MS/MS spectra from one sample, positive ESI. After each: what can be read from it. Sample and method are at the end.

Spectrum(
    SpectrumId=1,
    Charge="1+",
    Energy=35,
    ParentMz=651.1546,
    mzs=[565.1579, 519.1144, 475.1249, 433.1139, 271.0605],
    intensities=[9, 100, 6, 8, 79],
    label=["C26H29O14+ loss of C3H2O3", "C24H23O13+", "C23H23O11+", "C21H21O10+", "C15H11O5+"]
)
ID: C29H31O17+; most likely C29H30O17 as [M+H]+. No structure assigned. Elutes at 4149 s.

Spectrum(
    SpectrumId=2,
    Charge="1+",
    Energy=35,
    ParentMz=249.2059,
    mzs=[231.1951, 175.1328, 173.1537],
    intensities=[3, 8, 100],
    label=["", "C9H19O3+ loss of C4H10O", "C10H21O2+ loss of C3H8O2"]
)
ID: C13H29O4+; most likely C13H28O4 as [M+H]+. No structure assigned. Likely class: Organooxygen compounds. Elutes at 5578 s.

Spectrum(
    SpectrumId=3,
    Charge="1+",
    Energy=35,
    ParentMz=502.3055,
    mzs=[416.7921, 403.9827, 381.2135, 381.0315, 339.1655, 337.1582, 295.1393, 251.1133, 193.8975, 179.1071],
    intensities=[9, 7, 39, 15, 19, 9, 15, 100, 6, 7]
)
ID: No confident match or formula. Elutes at 6206 s.

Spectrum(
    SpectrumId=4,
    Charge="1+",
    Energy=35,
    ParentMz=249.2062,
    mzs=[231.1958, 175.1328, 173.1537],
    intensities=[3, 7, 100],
    label=["", "C9H19O3+ loss of C4H10O", "C10H21O2+ loss of C3H8O2"]
)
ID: C13H29O4+; most likely C13H28O4 as [M+H]+. No structure assigned. Likely class: Organooxygen compounds. Elutes at 5305 s.

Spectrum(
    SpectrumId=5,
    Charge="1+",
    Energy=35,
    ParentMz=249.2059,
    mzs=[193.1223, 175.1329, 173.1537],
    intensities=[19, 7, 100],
    label=["", "C9H19O3+ loss of C4H10O", "C10H21O2+ loss of C3H8O2"]
)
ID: C13H29O4+; most likely C13H28O4 as [M+H]+. No structure assigned. Likely class: Organooxygen compounds. Elutes at 5489 s.

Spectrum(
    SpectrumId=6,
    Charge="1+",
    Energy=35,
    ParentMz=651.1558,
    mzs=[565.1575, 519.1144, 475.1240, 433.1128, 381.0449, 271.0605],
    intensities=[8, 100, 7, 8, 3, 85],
    label=["C26H29O14+ loss of C3H2O3", "C24H23O13+", "C23H23O11+", "C21H21O10+", "", "C15H11O5+"]
)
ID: C29H31O17+; most likely C29H30O17 as [M+H]+. No structure assigned. Elutes at 5841 s.

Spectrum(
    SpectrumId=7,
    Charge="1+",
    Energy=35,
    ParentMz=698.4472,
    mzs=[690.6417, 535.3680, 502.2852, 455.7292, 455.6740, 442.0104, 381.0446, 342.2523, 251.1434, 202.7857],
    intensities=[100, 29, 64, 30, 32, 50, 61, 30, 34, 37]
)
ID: Unassigned. Elutes at 5709 s.

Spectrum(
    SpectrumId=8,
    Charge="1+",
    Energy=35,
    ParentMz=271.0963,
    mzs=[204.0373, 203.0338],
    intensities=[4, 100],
    label=["", "C11H7O4+ loss of C5H8"]
)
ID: The ion is C16H15O4+. Likely class: Coumarins and derivatives. Elutes at 5230 s.
Structure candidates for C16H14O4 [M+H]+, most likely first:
Imperatorin, CC(C)=CCOc1c2occc2cc2ccc(=O)oc12 (0.19)
isoimperatorin, CC(C)=CCOc1c2ccoc2cc2oc(=O)ccc12 (0.11)
something else (0.70)

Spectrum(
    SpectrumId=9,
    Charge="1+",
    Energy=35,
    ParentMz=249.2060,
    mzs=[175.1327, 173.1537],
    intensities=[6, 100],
    label=["C9H19O3+ loss of C4H10O", "C10H21O2+ loss of C3H8O2"]
)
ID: C13H29O4+; most likely C13H28O4 as [M+H]+. No structure assigned. Likely class: Organooxygen compounds. Elutes at 5108 s.

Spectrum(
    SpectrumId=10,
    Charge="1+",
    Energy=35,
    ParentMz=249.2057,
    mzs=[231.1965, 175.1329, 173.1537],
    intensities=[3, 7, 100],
    label=["", "C9H19O3+ loss of C4H10O", "C10H21O2+ loss of C3H8O2"]
)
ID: C13H29O4+; most likely C13H28O4 as [M+H]+. No structure assigned. Likely class: Organooxygen compounds. Elutes at 5414 s.

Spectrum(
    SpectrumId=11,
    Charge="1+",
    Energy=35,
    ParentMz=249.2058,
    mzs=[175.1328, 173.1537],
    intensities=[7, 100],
    label=["C9H19O3+ loss of C4H10O", "C10H21O2+ loss of C3H8O2"]
)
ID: C13H29O4+; most likely C13H28O4 as [M+H]+. No structure assigned. Likely class: Organooxygen compounds. Elutes at 3969 s.

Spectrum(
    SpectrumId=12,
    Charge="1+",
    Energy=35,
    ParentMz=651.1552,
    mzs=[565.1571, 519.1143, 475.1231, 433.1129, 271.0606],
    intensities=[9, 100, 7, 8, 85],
    label=["C26H29O14+ loss of C3H2O3", "C24H23O13+", "C23H23O11+", "C21H21O10+", "C15H11O5+"]
)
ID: C29H31O17+; most likely C29H30O17 as [M+H]+. No structure assigned. Elutes at 4038 s.

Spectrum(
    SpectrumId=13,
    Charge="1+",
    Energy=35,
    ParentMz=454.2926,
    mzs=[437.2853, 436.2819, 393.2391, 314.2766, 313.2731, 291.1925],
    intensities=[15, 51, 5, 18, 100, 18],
    label=["", "C21H43NO6P+ loss of H2O", "C19H38O6P+ loss of C2H7NO", "", "C19H37O3+", ""]
)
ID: Level 3: LPE 16:0 | C21H44NO7P | [M+H]+. Branching and the place of the chain on the backbone are not determined. Elutes at 5009 s.

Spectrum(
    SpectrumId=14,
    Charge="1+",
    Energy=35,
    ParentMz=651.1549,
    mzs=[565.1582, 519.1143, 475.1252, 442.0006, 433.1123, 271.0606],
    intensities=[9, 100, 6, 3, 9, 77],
    label=["", "C24H23O13+", "C23H23O11+", "", "C21H21O10+", "C15H11O5+"]
)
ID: C29H31O17+; most likely C29H30O17 as [M+H]+. No structure assigned. Elutes at 4204 s.

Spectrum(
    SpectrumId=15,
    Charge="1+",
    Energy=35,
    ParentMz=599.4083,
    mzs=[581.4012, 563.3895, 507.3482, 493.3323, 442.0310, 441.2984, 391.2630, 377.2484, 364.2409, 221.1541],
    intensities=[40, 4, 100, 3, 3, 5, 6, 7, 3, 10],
    label=["C40H53O3+ loss of H2O", "C40H51O2+ loss of 2 H2O", "C33H47O4+ loss of C7H8", "", "", "C28H41O4+", "C27H35O2+", "C26H33O2+", "", "C14H21O2+"]
)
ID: Tentative composition C40H55O4+. Elutes at 4343 s.

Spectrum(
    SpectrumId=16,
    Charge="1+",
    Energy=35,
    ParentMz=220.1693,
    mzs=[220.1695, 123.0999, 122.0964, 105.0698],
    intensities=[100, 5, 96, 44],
    label=["C14H22NO+ precursor", "", "C8H12N+ loss of C6H10O", "C8H9+"]
)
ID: C14H22NO+; most likely C14H21NO as [M+H]+. No structure assigned. Likely class: Fatty Acyls. Elutes at 4596 s.
Structure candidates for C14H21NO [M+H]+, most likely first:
3-methyl-N-(2-phenylethyl)pentanamide, CCC(C)CC(=O)NCCc1ccccc1 (0.13)
Phenylethylamide 219.2, CCCCCC(=O)NCCc1ccccc1 (0.09)
something else (0.78)

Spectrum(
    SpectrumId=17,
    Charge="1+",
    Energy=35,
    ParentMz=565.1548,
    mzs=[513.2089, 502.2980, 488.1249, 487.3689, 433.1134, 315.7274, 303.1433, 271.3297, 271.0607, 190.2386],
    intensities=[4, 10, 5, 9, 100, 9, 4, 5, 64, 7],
    label=["", "", "", "", "C21H21O10+", "", "C14H23O7+", "", "C15H11O5+", ""]
)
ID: The ion is C26H29O14+. Elutes at 4950 s.

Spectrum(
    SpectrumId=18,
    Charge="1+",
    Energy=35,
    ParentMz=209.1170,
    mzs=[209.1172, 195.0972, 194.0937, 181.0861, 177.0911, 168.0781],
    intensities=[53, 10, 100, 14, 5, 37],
    label=["C12H17O3+ precursor", "", "C11H14O3+•", "C10H13O3+ loss of C2H4", "C11H13O2+ loss of CH4O", "C9H12O3+•"]
)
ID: The ion is C12H17O3+. Likely class: Phenol ethers. Elutes at 4689 s.

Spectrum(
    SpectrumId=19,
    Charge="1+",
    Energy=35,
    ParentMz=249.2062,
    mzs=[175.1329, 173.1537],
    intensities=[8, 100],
    label=["C9H19O3+ loss of C4H10O", "C10H21O2+ loss of C3H8O2"]
)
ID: C13H29O4+; most likely C13H28O4 as [M+H]+. No structure assigned. Likely class: Organooxygen compounds. Elutes at 4031 s.

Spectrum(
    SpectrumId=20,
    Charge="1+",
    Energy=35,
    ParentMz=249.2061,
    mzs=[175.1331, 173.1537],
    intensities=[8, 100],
    label=["C9H19O3+ loss of C4H10O", "C10H21O2+ loss of C3H8O2"]
)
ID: C13H29O4+; most likely C13H28O4 as [M+H]+. No structure assigned. Likely class: Organooxygen compounds. Elutes at 5360 s.

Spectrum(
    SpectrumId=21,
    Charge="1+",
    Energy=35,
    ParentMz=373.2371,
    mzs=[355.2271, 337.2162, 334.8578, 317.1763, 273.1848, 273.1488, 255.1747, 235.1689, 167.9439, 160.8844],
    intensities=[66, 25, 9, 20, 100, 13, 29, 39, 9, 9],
    label=["C23H31O3+ loss of H2O", "C23H29O2+ loss of 2 H2O", "", "", "C18H25O2+", "C17H21O3+", "C18H23O+", "C15H23O2+", "", ""]
)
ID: The ion is C23H33O4+. Elutes at 4994 s.

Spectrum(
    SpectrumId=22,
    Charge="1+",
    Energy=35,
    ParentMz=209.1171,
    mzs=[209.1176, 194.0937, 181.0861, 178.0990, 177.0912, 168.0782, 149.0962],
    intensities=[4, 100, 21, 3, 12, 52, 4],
    label=["C12H17O3+ precursor", "C11H14O3+•", "C10H13O3+ loss of C2H4", "", "C11H13O2+ loss of CH4O", "C9H12O3+•", ""]
)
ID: The ion is C12H17O3+. Likely class: Phenol ethers. Elutes at 4799 s.

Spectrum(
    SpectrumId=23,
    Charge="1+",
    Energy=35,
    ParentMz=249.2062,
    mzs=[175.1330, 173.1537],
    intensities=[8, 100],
    label=["C9H19O3+ loss of C4H10O", "C10H21O2+ loss of C3H8O2"]
)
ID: C13H29O4+; most likely C13H28O4 as [M+H]+. No structure assigned. Likely class: Organooxygen compounds. Elutes at 5819 s.

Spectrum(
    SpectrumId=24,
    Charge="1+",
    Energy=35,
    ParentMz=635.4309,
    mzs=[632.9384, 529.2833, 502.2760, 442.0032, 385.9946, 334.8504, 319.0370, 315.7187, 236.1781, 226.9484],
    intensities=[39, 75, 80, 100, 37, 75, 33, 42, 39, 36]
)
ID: Not annotated. Elutes at 5670 s.

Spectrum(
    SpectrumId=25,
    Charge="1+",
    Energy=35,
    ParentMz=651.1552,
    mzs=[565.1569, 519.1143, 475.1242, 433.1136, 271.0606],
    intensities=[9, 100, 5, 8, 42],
    label=["C26H29O14+ loss of C3H2O3", "C24H23O13+", "C23H23O11+", "C21H21O10+", "C15H11O5+"]
)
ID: C29H31O17+; most likely C29H30O17 as [M+H]+. No structure assigned. Elutes at 6335 s.

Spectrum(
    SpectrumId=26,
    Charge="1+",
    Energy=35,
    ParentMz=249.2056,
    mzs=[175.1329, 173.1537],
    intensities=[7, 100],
    label=["C9H19O3+ loss of C4H10O", "C10H21O2+ loss of C3H8O2"]
)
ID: C13H29O4+; most likely C13H28O4 as [M+H]+. No structure assigned. Likely class: Organooxygen compounds. Elutes at 4186 s.

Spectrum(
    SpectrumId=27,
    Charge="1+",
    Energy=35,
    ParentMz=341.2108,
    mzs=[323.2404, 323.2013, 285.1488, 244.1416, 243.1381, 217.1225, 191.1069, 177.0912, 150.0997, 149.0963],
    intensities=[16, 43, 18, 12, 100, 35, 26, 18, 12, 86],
    label=["", "C22H27O2+ loss of H2O", "C18H21O3+ loss of C4H8", "", "C16H19O2+ loss of C6H10O", "C14H17O2+", "C12H15O2+", "C11H13O2+", "", "C10H13O+"]
)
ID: The ion is C22H29O3+. Elutes at 4742 s.

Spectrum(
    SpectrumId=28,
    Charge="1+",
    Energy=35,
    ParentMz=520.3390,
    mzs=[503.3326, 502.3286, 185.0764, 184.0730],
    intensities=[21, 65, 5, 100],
    label=["", "C26H49NO6P+ loss of H2O", "", "C5H15NO4P+"]
)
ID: C26H51NO7P+; most likely C26H50NO7P as [M+H]+. No structure assigned. Likely class: Glycerophospholipids. Elutes at 4908 s.

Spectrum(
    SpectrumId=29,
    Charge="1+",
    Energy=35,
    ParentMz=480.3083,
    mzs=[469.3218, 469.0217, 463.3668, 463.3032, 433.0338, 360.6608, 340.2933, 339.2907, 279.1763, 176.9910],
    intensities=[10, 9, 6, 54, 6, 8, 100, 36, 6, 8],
    label=["", "", "", "", "", "", "", "C21H39O3+", "", ""]
)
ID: Lipid: LPE 18:1 (C23H46NO7P, [M+H]+). Elutes at 5163 s.

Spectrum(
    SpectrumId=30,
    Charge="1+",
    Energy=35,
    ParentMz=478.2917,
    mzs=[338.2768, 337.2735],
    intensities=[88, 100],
    label=["", "C21H37O3+"]
)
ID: The ion is C23H45NO7P+. Likely class: Glycerophospholipids. Elutes at 4695 s.

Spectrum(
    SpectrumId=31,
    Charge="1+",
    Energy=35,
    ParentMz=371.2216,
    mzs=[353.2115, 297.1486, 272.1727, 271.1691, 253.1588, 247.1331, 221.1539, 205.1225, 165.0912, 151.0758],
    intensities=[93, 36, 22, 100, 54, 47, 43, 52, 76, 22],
    label=["C23H29O3+ loss of H2O", "C19H21O3+ loss of C4H10O", "", "C18H23O2+", "C18H21O+", "C15H19O3+", "C14H21O2+", "C13H17O2+", "C10H13O2+", "C9H11O2+"]
)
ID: The ion is C23H31O4+. Elutes at 5764 s.

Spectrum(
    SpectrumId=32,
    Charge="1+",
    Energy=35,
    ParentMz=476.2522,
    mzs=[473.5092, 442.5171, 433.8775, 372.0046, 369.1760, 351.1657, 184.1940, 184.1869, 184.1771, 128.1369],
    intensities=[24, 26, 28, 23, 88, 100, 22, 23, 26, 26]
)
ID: Unknown. Elutes at 4890 s.

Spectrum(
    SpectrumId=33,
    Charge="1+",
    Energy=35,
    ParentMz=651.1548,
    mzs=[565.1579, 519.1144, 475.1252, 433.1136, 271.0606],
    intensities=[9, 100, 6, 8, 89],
    label=["C26H29O14+ loss of C3H2O3", "C24H23O13+", "C23H23O11+", "C21H21O10+", "C15H11O5+"]
)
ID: C29H31O17+; most likely C29H30O17 as [M+H]+. No structure assigned. Elutes at 3929 s.

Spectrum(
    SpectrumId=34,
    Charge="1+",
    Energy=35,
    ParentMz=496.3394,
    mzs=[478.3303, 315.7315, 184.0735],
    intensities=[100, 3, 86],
    label=["C24H49NO6P+ loss of H2O", "", "C5H15NO4P+"]
)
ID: The ion is C24H51NO7P+. Likely class: Glycerophospholipids. Elutes at 5254 s.

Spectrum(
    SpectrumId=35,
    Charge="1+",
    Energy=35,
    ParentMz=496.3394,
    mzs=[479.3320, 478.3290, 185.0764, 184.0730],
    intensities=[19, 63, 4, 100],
    label=["", "C24H49NO6P+ loss of H2O", "", "C5H15NO4P+"]
)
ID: The ion is C24H51NO7P+. Likely class: Glycerophospholipids. Elutes at 5203 s.

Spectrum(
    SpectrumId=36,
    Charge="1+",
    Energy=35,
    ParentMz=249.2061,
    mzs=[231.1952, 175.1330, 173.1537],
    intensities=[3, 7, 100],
    label=["", "C9H19O3+ loss of C4H10O", "C10H21O2+ loss of C3H8O2"]
)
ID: C13H29O4+; most likely C13H28O4 as [M+H]+. No structure assigned. Likely class: Organooxygen compounds. Elutes at 5637 s.

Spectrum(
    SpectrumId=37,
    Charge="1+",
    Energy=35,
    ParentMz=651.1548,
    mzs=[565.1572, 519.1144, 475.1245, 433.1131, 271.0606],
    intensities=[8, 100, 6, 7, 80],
    label=["C26H29O14+ loss of C3H2O3", "C24H23O13+", "C23H23O11+", "C21H21O10+", "C15H11O5+"]
)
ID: C29H31O17+; most likely C29H30O17 as [M+H]+. No structure assigned. Elutes at 3984 s.

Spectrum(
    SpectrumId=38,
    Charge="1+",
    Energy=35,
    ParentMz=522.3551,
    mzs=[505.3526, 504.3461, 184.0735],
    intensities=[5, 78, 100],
    label=["", "C26H51NO6P+ loss of H2O", "C5H15NO4P+"]
)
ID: The ion is C26H53NO7P+. Likely class: Glycerophospholipids. Elutes at 5382 s.

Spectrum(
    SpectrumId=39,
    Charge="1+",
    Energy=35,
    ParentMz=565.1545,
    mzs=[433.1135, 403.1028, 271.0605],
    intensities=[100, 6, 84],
    label=["C21H21O10+", "C20H19O9+", "C15H11O5+"]
)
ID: The ion is C26H29O14+. Likely class: Isoflavonoids. Elutes at 6331 s.
Structure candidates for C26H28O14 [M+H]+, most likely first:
Genistein 7-O-glucoside-4'-O-apioside, O=c1c(-c2ccc(OC3OCC(O)(CO)C3O)cc2)coc2cc(OC3OC(CO)C(O)C(O)C3O)cc(O)c12 (0.09)
Ambocin, O=c1c(-c2ccc(O)cc2)coc2cc(OC3OC(COC4OCC(O)(CO)C4O)C(O)C(O)C3O)cc(O)c12 (0.05)
something else (0.86)

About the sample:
Listed for the study as a whole: Petroselinum crispum, blank sample
MS platform: LTQ-FT (Thermo Fisher Scientific)
This injection: treatment: greenhouse grown; organism: Petroselinum crispum; cultivar: Paramount
Study: LC-MS analysis of parsley
